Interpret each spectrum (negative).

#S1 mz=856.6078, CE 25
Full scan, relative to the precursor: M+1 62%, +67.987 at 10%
112.9845; 32 | 279.2329; 7 <C18H31O2-> | 281.2481; 13 <C18H33O2-> | 283.2640; 33 <C18H35O2-> | 305.2487; 100 <C20H33O2-> | 307.2650; 9 <C20H35O2-> | 309.2822; 4 | 333.2799; 4 | 406.8842; 4 | 764.1653; 4 | 796.5848; 43 <C45H83NO8P->
Call: Fragments are those of a phosphatidylcholine. Mass fits PC 18:0_20:3, C46H86NO8P, as [M+HCOO]-. It comes off at 10.2 min.

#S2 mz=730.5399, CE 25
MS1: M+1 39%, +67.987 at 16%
86.8870; 2 | 101.0226; 2 | 196.0374; 4 | 230.0073; 3 | 255.2327; 45 <C16H31O2-> | 269.2487; 36 <C17H33O2-> | 281.2487; 100 <C18H33O2-> | 282.2517; 3 | 466.2950; 3 | 568.5601; 5 | 730.5446; 27 <C40H77NO8P- precursor>
Call: [M-H]- of PE 17:0_18:1, C40H78NO8P (rule-based lipid annotation). It comes off at 10.1 min.

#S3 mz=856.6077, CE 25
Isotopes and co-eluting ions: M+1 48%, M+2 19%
91.8943; 4 | 96.9582; 5 | 96.9675; 5 | 112.9839; 10 | 141.9215; 4 | 168.0415; 7 | 170.0221; 3 | 189.9025; 4 | 255.2322; 10 <C16H31O2-> | 279.2332; 59 <C18H31O2-> | 281.2207; 8 | 281.2489; 100 <C18H33O2-> | 283.2634; 10 <C18H35O2-> | 305.2489; 23 <C20H33O2-> | 307.2643; 70 <C20H35O2-> | 309.2791; 22 <C20H37O2-> | 333.2785; 10 | 492.3528; 4 | 585.7261; 4 | 608.4297; 4 <C31H63NO8P-> | 669.6093; 4 | 796.5855; 69 <C45H83NO8P->
Call: phosphatidylcholine; PC 18:1_20:2; C46H86NO8P; [M+HCOO]-. Double-bond positions are not determined. It comes off at 9.9 min.

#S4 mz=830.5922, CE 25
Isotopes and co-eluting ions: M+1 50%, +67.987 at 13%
112.9843; 8 | 255.2325; 2 | 279.2329; 31 <C18H31O2-> | 281.2486; 100 <C18H33O2-> | 283.2643; 9 <C18H35O2-> | 307.2646; 3 | 506.3242; 5 <C25H49NO7P-> | 770.5700; 35 <C43H81NO8P->
Call: Level 3: PC 18:1_18:1 | C44H84NO8P | [M+HCOO]-. It comes off at 10.0 min.

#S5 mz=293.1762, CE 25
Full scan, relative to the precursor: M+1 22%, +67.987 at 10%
193.1594; 8 <C13H21O-> | 220.1470; 19 <C14H20O2-•> | 221.1543; 69 <C14H21O2-> | 231.0893; 2 | 236.1051; 100 <C13H16O4-•> | 249.1868; 4 <C16H25O2-> | 265.7312; 2 | 293.1762; 18 <C17H25O4- precursor>
Call: Ion formula C17H25O4-; adduct and structure open. It comes off at 10.2 min.

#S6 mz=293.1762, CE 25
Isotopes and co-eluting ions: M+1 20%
193.1595; 7 <C13H21O-> | 220.1465; 19 <C14H20O2-•> | 221.1543; 82 <C14H21O2-> | 229.9064; 2 | 236.1051; 100 <C13H16O4-•> | 249.1871; 3 | 293.1761; 22 <C17H25O4- precursor>
Call: Ion formula C17H25O4-; adduct and structure open. It comes off at 10.1 min.

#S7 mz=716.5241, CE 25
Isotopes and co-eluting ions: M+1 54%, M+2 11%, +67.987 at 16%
118.9381; 2 | 140.0112; 3 | 159.7967; 3 | 196.0370; 4 <C5H11NO5P-> | 230.0378; 3 | 253.2174; 69 <C16H29O2-> | 255.2331; 44 <C16H31O2-> | 281.2487; 100 <C18H33O2-> | 283.2645; 23 <C18H35O2-> | 319.3677; 3 | 452.2766; 6 | 478.3001; 2 | 716.5244; 26 <C39H75NO8P- precursor>
Call: Level 3: PE 34:1 | C39H76NO8P | [M-H]-. Only the total of carbons and double bonds is known. It comes off at 10.0 min.

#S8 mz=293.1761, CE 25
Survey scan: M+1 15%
86.0881; 2 | 162.9410; 2 | 193.1595; 7 <C13H21O-> | 220.1465; 24 <C14H20O2-•> | 221.1543; 77 <C14H21O2-> | 229.8326; 4 | 236.1053; 100 <C13H16O4-•> | 249.1857; 6 <C16H25O2-> | 293.1763; 21 <C17H25O4- precursor>
Call: Ion formula C17H25O4-; adduct and structure open. It comes off at 9.9 min.

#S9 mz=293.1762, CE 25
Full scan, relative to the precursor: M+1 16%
193.1587; 10 | 220.1462; 19 <C14H20O2-•> | 221.1544; 86 <C14H21O2-> | 236.1052; 100 <C13H16O4-•> | 249.1875; 4 | 293.1761; 26 <C17H25O4- precursor>
Call: Ion formula C17H25O4-; adduct and structure open. It comes off at 10.0 min.

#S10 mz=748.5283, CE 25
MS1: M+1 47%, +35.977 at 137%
257.2280; 22 <C19H29-> | 301.2177; 100 <C20H29O2-> | 303.2335; 25 <C20H31O2-> | 329.2491; 37 <C22H33O2-> | 425.2459; 14 <C23H38O5P-> | 568.2657; 13 | 748.5262; 39 <C43H75NO7P- precursor>
Call: Likely formula C43H76NO7P ([M-H]-, ion C43H75NO7P-). Class: Glycerophospholipids. It comes off at 10.0 min.

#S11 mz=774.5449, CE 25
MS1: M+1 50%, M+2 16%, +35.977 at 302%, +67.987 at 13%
131.0857; 2 | 140.0108; 2 | 196.0375; 4 | 229.1960; 9 <C17H25-> | 249.1885; 2 | 253.2156; 3 | 274.1717; 2 | 281.2512; 3 | 283.2431; 41 <C21H31-> | 327.2332; 100 <C22H31O2-> | 446.3018; 12 | 464.3147; 32 <C23H47NO6P-> | 774.5455; 28 <C45H77NO7P- precursor>
Call: Ion formula C45H77NO7P-; adduct and structure open. Class: Glycerophospholipids. It comes off at 10.0 min.

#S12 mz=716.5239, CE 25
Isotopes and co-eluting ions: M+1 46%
140.0109; 5 <C2H7NO4P-> | 196.0377; 3 | 253.2173; 72 <C16H29O2-> | 255.2330; 44 <C16H31O2-> | 281.2487; 100 <C18H33O2-> | 283.2643; 20 <C18H35O2-> | 452.2778; 4 <C21H43NO7P-> | 480.3132; 3 | 716.5233; 28 <C39H75NO8P- precursor>
Call: phosphatidylethanolamine; PE 34:1; C39H76NO8P; [M-H]-. Only the total of carbons and double bonds is known. It comes off at 9.9 min.

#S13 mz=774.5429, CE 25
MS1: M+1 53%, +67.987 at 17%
78.9569; 9 | 83.0447; 3 | 84.9472; 3 | 89.0228; 3 | 101.0228; 4 | 140.0109; 3 | 229.1962; 9 <C17H25-> | 267.2726; 3 | 283.2433; 47 <C21H31-> | 327.2331; 100 <C22H31O2-> | 405.2785; 34 <C21H42O5P-> | 423.2888; 6 <C21H44O6P-> | 446.3055; 9 | 464.3148; 27 <C23H47NO6P-> | 566.5516; 10 <C36H72NO3-> | 611.2455; 3 | 687.5356; 20 <C42H74NO4P-•> | 728.6017; 9 | 774.5445; 38 <C45H77NO7P- precursor>
Call: Ion formula C45H77NO7P-; adduct and structure open. Class: Glycerophospholipids. It comes off at 10.2 min.

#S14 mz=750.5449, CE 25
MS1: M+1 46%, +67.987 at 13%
140.0106; 2 | 303.2331; 100 <C20H31O2-> | 305.2488; 14 <C20H33O2-> | 331.2649; 10 <C22H35O2-> | 446.3055; 3 | 464.3138; 10 <C23H47NO6P-> | 750.5455; 17 <C43H77NO7P- precursor>
Call: Likely formula C43H78NO7P ([M-H]-, ion C43H77NO7P-). Class: Glycerophospholipids. It comes off at 10.2 min.

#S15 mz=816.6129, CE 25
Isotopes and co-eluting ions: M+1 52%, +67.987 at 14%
84.0671; 2 | 281.2487; 100 <C18H33O2-> | 281.2807; 3 | 474.3379; 3 | 492.3445; 6 <C25H51NO6P-> | 756.5909; 43 <C43H83NO7P->
Call: Likely formula C44H86NO7P ([M+HCOO]-, ion C45H87NO9P-). Class: Glycerophospholipids. It comes off at 10.2 min.

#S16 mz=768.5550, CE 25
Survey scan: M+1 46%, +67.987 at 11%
140.0109; 7 <C2H7NO4P-> | 196.0372; 7 <C5H11NO5P-> | 255.2304; 4 | 279.2331; 44 <C18H31O2-> | 281.2199; 8 | 281.2490; 100 <C18H33O2-> | 283.2631; 6 | 304.2361; 4 | 305.2469; 8 | 307.2646; 98 <C20H35O2-> | 309.2803; 16 <C20H37O2-> | 407.7410; 5 | 478.4778; 4 | 768.5545; 34 <C43H79NO8P- precursor>
Call: Fragments are those of a phosphatidylethanolamine. Mass fits PE 18:1_20:2, C43H80NO8P, as [M-H]-. It comes off at 10.1 min.

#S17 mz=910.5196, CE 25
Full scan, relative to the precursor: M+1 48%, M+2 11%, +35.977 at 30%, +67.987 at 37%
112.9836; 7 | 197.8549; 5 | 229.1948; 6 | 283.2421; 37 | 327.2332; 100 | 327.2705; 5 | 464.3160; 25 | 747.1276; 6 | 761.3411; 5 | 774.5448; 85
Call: Unknown. It comes off at 10.1 min.

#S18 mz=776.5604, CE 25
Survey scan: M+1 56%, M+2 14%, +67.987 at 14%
140.0110; 3 | 283.2431; 12 <C21H31-> | 313.2895; 3 | 327.2331; 26 <C22H31O2-> | 331.2652; 3 | 357.2802; 100 <C24H37O2-> | 418.2738; 5 <C21H41NO5P-> | 436.2836; 11 <C21H43NO6P-> | 448.3201; 3 | 466.3311; 8 <C23H49NO6P-> | 776.5602; 27 <C45H79NO7P- precursor>
Call: Ion formula C45H79NO7P-; adduct and structure open. Class: Glycerophospholipids. It comes off at 10.2 min.

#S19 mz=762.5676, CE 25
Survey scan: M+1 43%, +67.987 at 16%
253.2174; 8 <C16H29O2-> | 255.2332; 100 <C16H31O2-> | 301.2160; 11 | 464.3176; 4 | 575.4160; 6 | 702.5424; 47 <C39H77NO7P->
Call: Ion formula C41H81NO9P-; adduct and structure open. Class: Glycerophospholipids. It comes off at 10.2 min.

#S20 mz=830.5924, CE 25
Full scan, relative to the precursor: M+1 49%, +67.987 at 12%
112.9843; 2 | 168.0423; 3 | 255.2327; 3 | 279.2332; 38 <C18H31O2-> | 281.2487; 100 <C18H33O2-> | 283.2644; 11 <C18H35O2-> | 307.2648; 4 | 506.3254; 4 | 770.5704; 40 <C43H81NO8P->
Call: [M+HCOO]- of PC 18:1_18:1, C44H84NO8P (rule-based lipid annotation). It comes off at 9.9 min.

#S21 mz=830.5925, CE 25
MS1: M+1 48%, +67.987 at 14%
112.9839; 5 | 168.0420; 3 | 255.2330; 4 <C16H31O2-> | 279.2332; 24 <C18H31O2-> | 281.2487; 100 <C18H33O2-> | 281.2808; 3 | 283.2636; 9 <C18H35O2-> | 307.2640; 2 | 506.3253; 5 <C25H49NO7P-> | 770.5703; 38 <C43H81NO8P->
Call: PC 18:1_18:1, C44H84NO8P, [M+HCOO]-; phosphatidylcholine by its class-specific fragments. Double-bond positions are not determined. It comes off at 10.2 min.

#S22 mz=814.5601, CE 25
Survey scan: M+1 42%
78.9571; 31 | 103.1341; 15 | 152.9951; 51 <C3H6O5P-> | 167.8295; 13 | 220.1823; 15 <C15H24O-•> | 241.8678; 16 | 263.8865; 17 | 277.2183; 18 | 279.2323; 28 <C18H31O2-> | 281.2495; 42 | 283.2642; 67 <C18H35O2-> | 287.8096; 16 | 305.2480; 89 <C20H33O2-> | 307.2644; 25 <C20H35O2-> | 309.2803; 23 <C20H37O2-> | 419.2573; 26 <C21H40O6P-> | 437.2689; 25 <C28H37O4-> | 587.5685; 22 | 727.5319; 100 | 754.5756; 33
Call: Level 3: PS 38:2 | C44H82NO10P | [M-H]-. It comes off at 9.9 min.

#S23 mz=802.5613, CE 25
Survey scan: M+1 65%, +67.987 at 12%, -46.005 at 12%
78.9570; 18 | 93.1254; 8 | 152.9949; 21 <C3H6O5P-> | 267.2338; 10 <C17H31O2-> | 279.2328; 42 <C18H31O2-> | 281.2485; 100 <C18H33O2-> | 283.2636; 43 <C18H35O2-> | 293.2489; 12 <C19H33O2-> | 295.2649; 12 <C19H35O2-> | 297.2818; 10 | 419.2575; 42 <C21H40O6P-> | 437.2696; 11 <C28H37O4-> | 501.8333; 8 | 613.4138; 9 | 701.5134; 16 <C39H74O8P-> | 715.5271; 29 <C40H76O8P-> | 742.5606; 40
Call: Lipid: PS 18:0_19:1 (C43H82NO10P, [M-H]-). It comes off at 10.0 min.

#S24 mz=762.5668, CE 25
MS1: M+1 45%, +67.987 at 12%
78.0617; 2 | 227.2019; 3 | 253.2176; 3 | 255.2050; 3 | 255.2328; 100 <C16H31O2-> | 255.2600; 3 | 329.2493; 3 | 446.3043; 3 | 464.3151; 5 <C23H47NO6P-> | 702.5450; 42 <C39H77NO7P->
Call: Ion formula C41H81NO9P-; adduct and structure open. Class: Glycerophospholipids. It comes off at 10.1 min.

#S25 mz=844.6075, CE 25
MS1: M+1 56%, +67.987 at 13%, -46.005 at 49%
112.9840; 13 | 134.8329; 3 | 209.9694; 3 | 267.2331; 11 <C17H31O2-> | 281.2488; 100 <C18H33O2-> | 283.2427; 8 <C21H31-> | 284.2467; 7 | 295.2643; 54 <C19H35O2-> | 307.2649; 4 <C20H35O2-> | 309.2801; 4 | 327.2352; 17 | 327.2801; 3 | 328.2020; 3 | 328.2348; 19 | 329.2388; 10 | 331.2633; 5 <C22H35O2-> | 385.9926; 3 | 465.3191; 5 | 520.3400; 4 | 776.5487; 27 | 784.5869; 37 <C44H83NO8P->
Call: Lipid: PC 18:1_19:1 (C45H86NO8P, [M+HCOO]-). It comes off at 10.0 min.

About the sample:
Acquired on: Thermo Q Exactive Orbitrap
Preparation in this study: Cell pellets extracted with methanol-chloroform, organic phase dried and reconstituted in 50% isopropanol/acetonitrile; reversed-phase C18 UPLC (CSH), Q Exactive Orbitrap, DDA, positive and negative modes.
Method: negative ion mode
Run type: pooled QC
Sample: material: Renal cancer cells (RCC4); sample source: Renal cancer cells (RCC4) Factor Value[Ion
Study: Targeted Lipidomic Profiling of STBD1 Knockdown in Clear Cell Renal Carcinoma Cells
